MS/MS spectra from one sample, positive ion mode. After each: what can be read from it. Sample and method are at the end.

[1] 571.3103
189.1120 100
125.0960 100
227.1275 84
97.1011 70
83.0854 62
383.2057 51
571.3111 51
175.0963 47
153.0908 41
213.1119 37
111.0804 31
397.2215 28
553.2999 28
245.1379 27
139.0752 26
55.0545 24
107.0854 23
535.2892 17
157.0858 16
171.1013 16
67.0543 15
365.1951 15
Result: Ion formula probably C29H47O11+. Estimated probability 0.78. It comes off at 337 s.
Assigned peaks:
55.0545 C4H7+
67.0543 C5H7+
83.0854 C6H11+
97.1011 C7H13+
107.0854 C8H11+
111.0804 C7H11O+
125.0960 C8H13O+
139.0752 C8H11O2+
153.0908 C9H13O2+
157.0858 C8H13O3+
171.1013 C9H15O3+
175.0963 C8H15O4+
189.1120 C9H17O4+
213.1119 C11H17O4+
227.1275 C12H19O4+
245.1379 C12H21O5+
365.1951 C20H29O6+
383.2057 C20H31O7+
397.2215 C21H33O7+
535.2892 C29H43O9+
553.2999 C29H45O10+
571.3111 C29H47O11+ precursor

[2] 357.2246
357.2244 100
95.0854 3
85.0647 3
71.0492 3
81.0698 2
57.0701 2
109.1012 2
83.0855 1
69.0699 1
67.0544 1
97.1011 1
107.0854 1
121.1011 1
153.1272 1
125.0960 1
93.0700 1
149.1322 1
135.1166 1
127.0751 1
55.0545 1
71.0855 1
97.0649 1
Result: C17H34NaO6+; most likely C17H34O6 as [M+Na]+. No structure assigned. Likely class: Fatty Acyls. This ion alone may not settle the call. Estimated probability 0.93. It comes off at 338 s.
Assigned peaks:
55.0545 C4H7+
57.0701 C4H9+
67.0544 C5H7+
69.0699 C5H9+
71.0492 C4H7O+
71.0855 C5H11+
81.0698 C6H9+
83.0855 C6H11+
85.0647 C5H9O+
93.0700 C7H9+
95.0854 C7H11+
97.0649 C6H9O+
97.1011 C7H13+
107.0854 C8H11+
109.1012 C8H13+
121.1011 C9H13+
125.0960 C8H13O+
127.0751 C7H11O2+
135.1166 C10H15+
149.1322 C11H17+
153.1272 C10H17O+
357.2244 C17H34NaO6+ precursor

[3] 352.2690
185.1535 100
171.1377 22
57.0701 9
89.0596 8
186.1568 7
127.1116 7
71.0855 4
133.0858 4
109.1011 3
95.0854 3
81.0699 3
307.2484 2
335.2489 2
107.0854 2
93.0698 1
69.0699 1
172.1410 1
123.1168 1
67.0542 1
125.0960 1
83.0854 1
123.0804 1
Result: Composition C17H38NO6+; not identified further. Likely class: Fatty Acyls. Estimated probability 1.00. It comes off at 339 s.
Assigned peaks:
57.0701 C4H9+
71.0855 C5H11+
89.0596 C4H9O2+
127.1116 C8H15O+
171.1377 C10H19O2+
185.1535 C11H21O2+

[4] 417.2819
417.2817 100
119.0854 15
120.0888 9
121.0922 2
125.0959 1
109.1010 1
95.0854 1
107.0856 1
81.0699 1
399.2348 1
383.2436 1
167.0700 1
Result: C20H42NaO7+; most likely C20H42O7 as [M+Na]+. No structure assigned. Likely class: Organooxygen compounds. This ion alone may not settle the call. Estimated probability 0.93. It comes off at 343 s.
Assigned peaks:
95.0854 C7H11+
107.0856 C8H11+
109.1010 C8H13+
119.0854 C9H11+
125.0959 C8H13O+
417.2817 C20H42NaO7+ precursor

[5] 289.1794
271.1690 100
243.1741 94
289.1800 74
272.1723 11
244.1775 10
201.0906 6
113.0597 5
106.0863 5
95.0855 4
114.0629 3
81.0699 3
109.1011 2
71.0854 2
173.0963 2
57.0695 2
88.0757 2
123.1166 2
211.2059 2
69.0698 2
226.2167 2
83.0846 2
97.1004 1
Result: C18H25O3+; most likely C18H24O3 as [M+H]+. No structure assigned. Estimated probability 0.94. It comes off at 353 s.
Assigned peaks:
113.0597 C6H9O2+
201.0906 C13H13O2+
243.1741 C17H23O+
271.1690 C18H23O2+
289.1800 C18H25O3+ precursor

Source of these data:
Source given for the study: built environment
MS platform: Q Exactive
Run details: method: C18 positive ESI Q Exactive Plus; setting: office building; extract: 50% ethanol; surface location: building_door_handle; material: metal surface swab
Study: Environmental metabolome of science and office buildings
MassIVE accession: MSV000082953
